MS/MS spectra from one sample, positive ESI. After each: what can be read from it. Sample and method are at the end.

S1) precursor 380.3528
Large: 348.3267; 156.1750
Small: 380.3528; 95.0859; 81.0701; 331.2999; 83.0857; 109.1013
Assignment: Composition C24H46NO2+; not identified further. Estimated probability 0.97. It comes off at 697 s.
Annotated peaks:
- 81.0701 = C6H9+
- 83.0857 = C6H11+
- 95.0859 = C7H11+
- 156.1750 = C10H22N+
- 331.2999 = C23H39O+ loss of CH7NO
- 348.3267 = C23H42NO+ loss of CH4O
- 380.3528 = C24H46NO2+ (precursor)

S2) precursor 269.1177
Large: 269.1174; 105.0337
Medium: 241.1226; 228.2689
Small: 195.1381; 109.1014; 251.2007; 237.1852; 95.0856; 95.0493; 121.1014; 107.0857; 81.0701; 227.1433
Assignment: Composition C17H17O3+; not identified further. Estimated probability 0.92. It comes off at 594 s.
Annotated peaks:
- 81.0701 = C6H9+ loss of C11H8O3
- 95.0493 = C6H7O+ loss of C11H10O2
- 95.0856 = C7H11+ loss of C10H6O3
- 105.0337 = C7H5O+ loss of C10H12O2
- 107.0857 = C8H11+ loss of C9H6O3
- 121.1014 = C9H13+ loss of C8H4O3
- 241.1226 = C16H17O2+ loss of CO
- 269.1174 = C17H17O3+ (precursor)

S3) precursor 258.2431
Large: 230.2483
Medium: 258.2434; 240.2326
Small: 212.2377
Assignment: C15H32NO2+; most likely C15H31NO2 as [M+H]+. No structure assigned. Estimated probability 0.94. It comes off at 627 s.
Annotated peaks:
- 212.2377 = C14H30N+ loss of CH2O2
- 230.2483 = C14H32NO+ loss of CO
- 240.2326 = C15H30NO+ loss of H2O
- 258.2434 = C15H32NO2+ (precursor)

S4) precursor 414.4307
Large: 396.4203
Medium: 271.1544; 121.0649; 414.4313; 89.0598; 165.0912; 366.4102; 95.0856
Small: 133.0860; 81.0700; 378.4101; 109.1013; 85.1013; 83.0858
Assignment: C26H56NO2+; most likely C26H55NO2 as [M+H]+. No structure assigned. Estimated probability 0.97. It comes off at 649 s.
Annotated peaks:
- 81.0700 = C6H9+
- 83.0858 = C6H11+
- 85.1013 = C6H13+
- 95.0856 = C7H11+
- 109.1013 = C8H13+
- 366.4102 = C25H52N+ loss of CH4O2
- 378.4101 = C26H52N+ loss of 2 H2O
- 396.4203 = C26H54NO+ loss of H2O
- 414.4313 = C26H56NO2+ (precursor)

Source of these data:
Source given for the study: environmental samples
MS platform: Q Exactive
Preparation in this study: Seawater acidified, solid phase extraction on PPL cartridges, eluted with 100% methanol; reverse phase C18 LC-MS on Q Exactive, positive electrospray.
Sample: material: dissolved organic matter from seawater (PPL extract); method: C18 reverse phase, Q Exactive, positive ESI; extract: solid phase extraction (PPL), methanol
Title: Lab ETNP 2017 and 2018
Accession: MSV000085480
